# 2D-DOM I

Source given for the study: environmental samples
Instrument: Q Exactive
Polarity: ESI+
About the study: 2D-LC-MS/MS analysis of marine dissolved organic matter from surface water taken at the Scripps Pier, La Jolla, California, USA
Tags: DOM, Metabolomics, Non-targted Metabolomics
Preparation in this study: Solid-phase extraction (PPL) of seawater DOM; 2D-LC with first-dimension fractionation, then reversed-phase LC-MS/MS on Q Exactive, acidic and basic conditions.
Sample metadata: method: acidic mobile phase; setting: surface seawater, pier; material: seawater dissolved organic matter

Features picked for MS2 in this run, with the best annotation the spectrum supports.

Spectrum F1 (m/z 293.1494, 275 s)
++++ (> 50 %): 293.151 [C15H21N2O4+ precursor]. +++ (15–50 %): 138.091 [C8H12NO+], 248.128 [C14H18NO3+ loss of CH3NO]. ++ (4–15 %): 110.061 [C6H8NO+], 124.076 [C7H10NO+], 138.055 [C7H8NO2+], 152.071 [C8H10NO2+], 188.107 [C12H14NO+], 216.102 [C13H14NO2+ loss of C2H7NO2], 230.118 [C14H16NO2+ loss of CH5NO2], 257.129 [C15H17N2O2+ loss of 2 H2O], 258.113 [C15H16NO3+ loss of H2O + NH3], 260.116 [C14H16N2O3+•], 261.124 [C14H17N2O3+ loss of CH4O], 275.139 [C15H19N2O3+ loss of H2O], 276.123 [C15H18NO4+ loss of NH3]. + (≤ 4 %): 93.034 [C6H5O+], 107.086 [C8H11+], 122.061 [C7H8NO+], 125.060 [C7H9O2+], 132.081 [C9H10N+], 136.076 [C8H10NO+], 137.061 [C8H9O2+], 150.093 [C9H12NO+], 173.097 [C12H13O+], 174.093 [C11H12NO+], 187.111 [C13H15O+], 190.124, 192.103 [C11H14NO2+], 202.124, 215.109, 220.099, 229.099, 232.135 [C14H18NO2+ loss of CH3NO2], 233.134, 247.146 [C14H19N2O2+ loss of CH2O2].
Interpretation: Likely formula C15H20N2O4 ([M+H]+, ion C15H21N2O4+).
Structure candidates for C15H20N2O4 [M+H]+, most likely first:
  Bripiodionen, CC(C)C1OC(=C2C(=O)C(CC(N)=O)N=C2O)C=CC1C (0.06)
  Epiderstatin, CC1CC(C)C(O)=NC1=CC(=O)CC1CC(=O)N=C(O)C1 (0.06)
  none of these (0.88)

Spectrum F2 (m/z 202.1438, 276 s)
++++ (> 50 %): 167.107 [C10H15O2+ loss of H2O + NH3]. +++ (15–50 %): 107.086 [C8H11+ loss of C2H9NO3], 149.096 [C10H13O+ loss of 2 H2O + NH3], 185.117 [C10H17O3+ loss of NH3]. ++ (4–15 %): 109.065 [C7H9O+ loss of C3H11NO2], 121.101 [C9H13+ loss of CH7NO3], 139.112 [C9H15O+ loss of CH5NO2], 141.070, 161.071, 184.087. + (≤ 4 %): 81.070, 93.070, 95.086, 105.070, 125.096, 131.086.
Interpretation: Likely formula C10H16O3 ([M+NH4]+, ion C10H20NO3+).
Structure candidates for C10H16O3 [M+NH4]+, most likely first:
  CC(=O)CCCCC1CCC(=O)O1 (in silico) (0.17)
  CC(=O)CCC1CC(=O)OC1(C)C (0.03)
  6,6-dimethyl-5-(2-oxopropyl)oxan-2-one, CC(=O)CC1CCC(=O)OC1(C)C (0.03)
  none of these (0.77)

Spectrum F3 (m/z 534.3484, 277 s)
++++ (> 50 %): 89.060 [C4H9O2+], 133.086 [C6H13O3+]. +++ (15–50 %): 177.112 [C8H17O4+]. ++ (4–15 %): 87.045 [C4H7O2+], 131.070 [C6H11O3+], 517.322 [C23H49O12+ loss of NH3]. + (≤ 4 %): 107.071, 130.086, 175.097, 221.139, 239.149, 283.175, 327.201.
Interpretation: Likely formula C23H48O12 ([M+NH4]+, ion C23H52NO12+).
Structure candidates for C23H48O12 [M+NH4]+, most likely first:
  CC(O)COCCOCCOCCOCCOCCOCCOCCOCCOCCOCCO (0.30)
  COCCOCCOCCOCCOCCOCCOCCOCCOCCOCCOCCO (0.28)
  OCCCOCCOCCOCCOCCOCCOCCOCCOCCOCCOCCO (0.12)
  CC(CO)OCCOCCOCCOCCOCCOCCOCCOCCOCCOCCO (in silico) (0.03)
  none of these (0.27)

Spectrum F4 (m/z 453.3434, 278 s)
++++ (> 50 %): 453.343 [C24H45N4O4+ precursor]. +++ (15–50 %): 100.113 [C6H14N+], 209.165 [C12H21N2O+], 210.149 [C12H20NO2+], 435.333 [C24H43N4O3+ loss of H2O]. ++ (4–15 %): 182.154 [C11H20NO+], 226.191 [C12H24N3O+], 326.280 [C18H36N3O2+], 336.228 [C18H30N3O3+]. + (≤ 4 %): 83.086 [C6H11+], 111.045 [C6H7O2+], 117.139, 127.087 [C6H11N2O+], 128.071 [C6H10NO2+], 139.087 [C7H11N2O+], 140.070 [C7H10NO2+], 192.138, 227.175, 228.159 [C12H22NO3+], 308.268, 335.246, 417.323.
Interpretation: The ion is C24H45N4O4+. Likely class: Lactams.

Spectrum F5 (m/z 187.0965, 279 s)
++++ (> 50 %): 109.065 [C7H9O+ loss of C2H6O3], 137.060 [C8H9O2+ loss of CH6O2]. +++ (15–50 %): 81.071 [C6H9+]. ++ (4–15 %): 127.076 [C7H11O2+ loss of C2H4O2], 155.070 [C8H11O3+ loss of CH4O]. + (≤ 4 %): 79.055, 91.055, 93.070, 111.044, 141.091, 169.086, 173.081.
Interpretation: The ion is C9H15O4+.

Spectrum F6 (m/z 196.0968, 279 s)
++++ (> 50 %): 136.076 [C8H10NO+ loss of C2H4O2], 178.123. +++ (15–50 %): 94.066 [C6H8N+], 110.097 [C7H12N+ loss of C3H2O3], 154.123, 164.071 [C9H10NO2+ loss of CH4O], 196.096 [C10H14NO3+ precursor]. ++ (4–15 %): 93.071 [C7H9+], 107.050 [C7H7O+ loss of C3H7NO2], 108.081 [C7H10N+ loss of C3H4O3], 110.060 [C6H8NO+ loss of C4H6O2], 122.060 [C7H8NO+ loss of C3H6O2], 124.076 [C7H10NO+ loss of C3H4O2], 137.096 [C9H13O+ loss of CHNO2], 138.091 [C8H12NO+ loss of C2H2O2], 150.128, 151.112, 154.086 [C8H12NO2+ loss of C2H2O], 168.102 [C9H14NO2+ loss of CO], 168.138. + (≤ 4 %): 79.055, 81.071, 96.045, 107.086, 109.065, 109.102, 113.964, 131.974, 136.111, 150.090, 152.143, 179.107, 182.080.
Interpretation: The ion is C10H14NO3+.

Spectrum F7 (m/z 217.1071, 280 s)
++++ (> 50 %): 111.044 [C6H7O2+], 155.070 [C8H11O3+ loss of C2H6O2], 173.081 [C8H13O4+ loss of C2H4O], 217.108 [C10H17O5+ precursor]. +++ (15–50 %): 83.049 [C5H7O+], 101.060 [C5H9O2+], 129.055 [C6H9O3+ loss of C4H8O2]. ++ (4–15 %): 89.060 [C4H9O2+], 100.039, 125.060 [C7H9O2+ loss of C3H8O3], 127.076 [C7H11O2+ loss of C3H6O3], 143.070 [C7H11O3+ loss of C3H6O2], 175.087, 199.097 [C10H15O4+ loss of H2O]. + (≤ 4 %): 79.054, 81.070, 83.085, 85.065, 87.055, 93.069, 97.064, 99.044, 107.049, 118.065, 135.044, 139.075, 157.076, 158.060, 189.103.
Interpretation: The ion is C10H17O5+.

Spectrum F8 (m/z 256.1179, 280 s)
++++ (> 50 %): 224.092 [C11H14NO4+ loss of CH4O]. +++ (15–50 %): 192.066 [C10H10NO3+ loss of C2H8O2], 196.097 [C10H14NO3+ loss of C2H4O2]. ++ (4–15 %): 136.076 [C8H10NO+], 164.070 [C9H10NO2+ loss of C3H8O3], 256.118 [C12H18NO5+ precursor]. + (≤ 4 %): 122.060, 150.055, 168.102, 179.070, 182.081, 221.117, 224.128, 238.144, 239.127.
Interpretation: The ion is C12H18NO5+.

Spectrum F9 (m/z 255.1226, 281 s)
++++ (> 50 %): 139.075 [C8H11O2+]. +++ (15–50 %): 83.050 [C5H7O+], 93.070 [C7H9+], 95.050 [C6H7O+], 111.044 [C6H7O2+], 121.065 [C8H9O+], 151.076 [C9H11O2+], 177.091 [C11H13O2+ loss of C2H6O3], 237.112 [C13H17O4+ loss of H2O], 255.122 [C13H19O5+ precursor]. ++ (4–15 %): 79.055 [C6H7+], 81.071 [C6H9+], 87.045 [C4H7O2+], 97.065 [C6H9O+], 105.070 [C8H9+], 107.050 [C7H7O+], 109.065 [C7H9O+], 111.081 [C7H11O+], 123.044 [C7H7O2+], 123.081 [C8H11O+], 125.060 [C7H9O2+], 127.076 [C7H11O2+], 135.081 [C9H11O+], 137.060 [C8H9O2+], 149.060 [C9H9O2+], 149.096 [C10H13O+], 159.081 [C11H11O+ loss of C2H8O4], 163.075 [C10H11O2+ loss of C3H8O3], 181.085 [C10H13O3+ loss of C3H6O2], 191.070 [C11H11O3+ loss of C2H8O2], 191.107 [C12H15O2+ loss of CH2O2 + H2O], 195.101, 205.086 [C12H13O3+ loss of CH6O2], 209.117 [C12H17O3+ loss of CH2O2], 219.102 [C13H15O3+ loss of 2 H2O], 223.095.
Interpretation: The ion is C13H19O5+.

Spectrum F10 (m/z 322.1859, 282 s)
++++ (> 50 %): 255.123 [C13H19O5+ loss of CH9NO2]. +++ (15–50 %): 96.081, 139.075 [C8H11O2+], 208.097 [C11H14NO3+], 237.112 [C13H17O4+ loss of CH11NO3], 273.133 [C13H21O6+ loss of CH7NO]. ++ (4–15 %): 95.050 [C6H7O+], 111.081 [C7H11O+], 112.076, 127.076 [C7H11O2+], 128.107, 137.060 [C8H9O2+], 138.091, 151.075 [C9H11O2+], 166.086 [C9H12NO2+], 169.086 [C9H13O3+], 180.102, 191.107 [C12H15O2+], 198.113, 209.117 [C12H17O3+], 212.128 [C11H18NO3+], 219.101 [C13H15O3+], 240.123 [C12H18NO4+ loss of C2H10O3], 272.150 [C13H22NO5+ loss of CH6O2], 304.155, 305.140. + (≤ 4 %): 83.050, 109.065, 121.065, 124.076, 135.080, 167.070, 177.091, 195.102, 227.127, 258.133.
Interpretation: The ion is C14H28NO7+.

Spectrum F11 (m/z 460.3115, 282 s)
++++ (> 50 %): 89.060 [C4H9O2+], 133.086 [C6H13O3+]. +++ (15–50 %): 177.112 [C8H17O4+]. ++ (4–15 %): 87.045 [C4H7O2+], 95.050 [C6H7O+], 103.076 [C5H11O2+], 117.055 [C5H9O3+], 125.060 [C7H9O2+], 147.102 [C7H15O3+], 155.070 [C8H11O3+], 175.097 [C8H15O4+], 191.128 [C9H19O4+], 393.154, 425.180, 443.286 [C20H43O10+ loss of NH3]. + (≤ 4 %): 101.060, 107.071, 107.086, 131.070, 137.061, 151.076, 153.055, 153.092, 167.070, 173.096, 181.085, 235.154, 239.149, 329.134, 375.146, 389.161, 418.051, 428.181, 443.191, 447.349, 460.316 [C20H46NO10+ precursor].
Interpretation: Likely formula C20H42O10 ([M+NH4]+, ion C20H46NO10+). Likely class: Organooxygen compounds.
Structure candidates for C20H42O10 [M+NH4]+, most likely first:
  CC(O)COC(C)COCCOCCOCCOCCOCCOCCOCCO (in silico) (0.09)
  CC(CO)OCC(C)OCCOCCOCCOCCOCCOCCOCCO (in silico) (0.06)
  none of these (0.85)

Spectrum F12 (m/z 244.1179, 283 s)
++++ (> 50 %): 184.097 [C9H14NO3+ loss of C2H4O2], 212.092 [C10H14NO4+ loss of CH4O]. ++ (4–15 %): 124.076 [C7H10NO+], 152.071 [C8H10NO2+ loss of C3H8O3], 156.102 [C8H14NO2+ loss of C3H4O3]. + (≤ 4 %): 75.045, 84.081, 107.086, 111.045, 141.091, 149.096, 195.102, 199.086, 208.079, 209.118, 212.126, 227.128, 244.119 [C11H18NO5+ precursor].
Interpretation: Likely formula C11H17NO5 ([M+H]+, ion C11H18NO5+).

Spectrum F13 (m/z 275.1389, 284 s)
++++ (> 50 %): 257.129 [C15H17N2O2+ loss of H2O], 275.140 [C15H19N2O3+ precursor]. +++ (15–50 %): 228.089 [C13H12N2O2+•], 229.097 [C13H13N2O2+ loss of C2H6O], 242.105 [C14H14N2O2+•]. ++ (4–15 %): 212.107 [C14H14NO+ loss of CH5NO2], 229.133, 239.118 [C15H15N2O+ loss of 2 H2O]. + (≤ 4 %): 158.060, 200.094, 214.125, 230.117, 240.102.
Interpretation: The ion is C15H19N2O3+.

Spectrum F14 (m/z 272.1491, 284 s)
++++ (> 50 %): 138.091 [C8H12NO+], 180.102 [C10H14NO2+ loss of C3H8O3], 208.097 [C11H14NO3+ loss of C2H8O2], 240.123 [C12H18NO4+ loss of CH4O]. +++ (15–50 %): 89.060 [C4H9O2+], 111.044 [C6H7O2+], 124.076 [C7H10NO+], 139.075 [C8H11O2+], 148.076 [C9H10NO+], 167.107 [C10H15O2+], 169.086 [C9H13O3+], 177.091 [C11H13O2+ loss of C2H9NO3], 209.117 [C12H17O3+ loss of CH5NO2], 212.128 [C11H18NO3+ loss of C2H4O2], 219.102 [C13H15O3+ loss of 2 H2O + NH3], 222.112 [C12H16NO3+ loss of CH6O2], 237.112 [C13H17O4+ loss of H2O + NH3], 255.123 [C13H19O5+ loss of NH3]. ++ (4–15 %): 99.045 [C5H7O2+], 109.065 [C7H9O+], 120.081 [C8H10N+], 123.068, 125.060 [C7H9O2+], 135.081 [C9H11O+], 137.060 [C8H9O2+], 137.096 [C9H13O+], 152.107 [C9H14NO+], 159.081 [C11H11O+], 166.086, 176.071 [C10H10NO2+ loss of C3H12O3], 191.106 [C12H15O2+ loss of CH7NO3], 195.101, 205.086 [C12H13O3+ loss of CH9NO2], 219.137, 223.097 [C12H15O4+ loss of CH7NO], 237.149.
Interpretation: The ion is C13H22NO5+.

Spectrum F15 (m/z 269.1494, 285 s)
++++ (> 50 %): 195.113 [C10H15N2O2+ loss of C3H6O2], 227.139 [C11H19N2O3+ loss of C2H2O]. +++ (15–50 %): 124.076 [C7H10NO+], 133.097 [C5H13N2O2+], 163.087 [C9H11N2O+], 165.102 [C9H13N2O+], 191.107 [C12H15O2+ loss of CH6N2O2], 201.160, 205.098 [C11H13N2O2+ loss of C2H8O2], 207.114 [C11H15N2O2+ loss of C2H6O2], 208.097 [C11H14NO3+ loss of C2H7NO], 219.100, 220.097 [C12H14NO3+ loss of CH7NO], 237.124 [C12H17N2O3+ loss of CH4O], 252.123 [C13H18NO4+ loss of NH3]. ++ (4–15 %): 83.050 [C5H7O+], 105.070 [C8H9+], 109.065 [C7H9O+], 121.065 [C8H9O+], 123.081 [C8H11O+], 125.060 [C7H9O2+], 135.081 [C9H11O+], 145.102 [C11H13+], 149.096 [C10H13O+], 152.071 [C8H10NO2+], 163.112 [C11H15O+], 173.096 [C12H13O+ loss of CH8N2O3], 176.071 [C10H10NO2+ loss of C3H11NO2], 177.090 [C11H13O2+ loss of C2H8N2O2], 192.102 [C11H14NO2+ loss of C2H7NO2], 206.117, 223.132, 224.132, 233.117, 251.131, 251.138.
Interpretation: Likely formula C13H20N2O4 ([M+H]+, ion C13H21N2O4+).

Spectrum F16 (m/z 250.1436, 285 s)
++++ (> 50 %): 138.055 [C7H8NO2+], 250.144 [C14H20NO3+ precursor]. +++ (15–50 %): 206.118 [C12H16NO2+ loss of C2H4O]. ++ (4–15 %): 110.060 [C6H8NO+], 141.055 [C7H9O3+], 188.108 [C12H14NO+ loss of C2H6O2], 232.133 [C14H18NO2+ loss of H2O]. + (≤ 4 %): 96.081, 111.044, 112.048, 116.079, 122.060, 127.076, 129.055, 190.086, 190.122, 204.138 [C13H18NO+ loss of CH2O2], 208.133, 218.081, 218.117, 233.115.
Interpretation: The ion is C14H20NO3+.

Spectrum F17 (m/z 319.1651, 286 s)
++++ (> 50 %): 287.139 [C16H19N2O3+ loss of CH4O]. +++ (15–50 %): 319.163 [C17H23N2O4+ precursor]. ++ (4–15 %): 122.060 [C7H8NO+], 136.076 [C8H10NO+], 164.071 [C9H10NO2+], 240.087, 242.118 [C15H16NO2+ loss of C2H7NO2], 259.145 [C15H19N2O2+ loss of C2H4O2], 270.113 [C16H16NO3+ loss of CH7NO]. + (≤ 4 %): 124.076, 245.129, 301.148.
Interpretation: The ion is C17H23N2O4+.

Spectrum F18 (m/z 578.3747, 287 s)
++++ (> 50 %): 89.060 [C4H9O2+], 133.086 [C6H13O3+]. +++ (15–50 %): 177.112 [C8H17O4+]. ++ (4–15 %): 87.045 [C4H7O2+], 131.071 [C6H11O3+]. + (≤ 4 %): 107.071, 130.086, 175.097, 221.139, 239.150, 283.176, 561.350.
Interpretation: Likely formula C25H52O13 ([M+NH4]+, ion C25H56NO13+).
Structure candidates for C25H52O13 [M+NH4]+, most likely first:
  COCCOCCOCCOCCOCCOCCOCCOCCOCCOCCOCCOCCO (0.30)
  CC(O)COCCOCCOCCOCCOCCOCCOCCOCCOCCOCCOCCO (0.13)
  OCCCOCCOCCOCCOCCOCCOCCOCCOCCOCCOCCOCCO (in silico) (0.04)
  none of these (0.53)
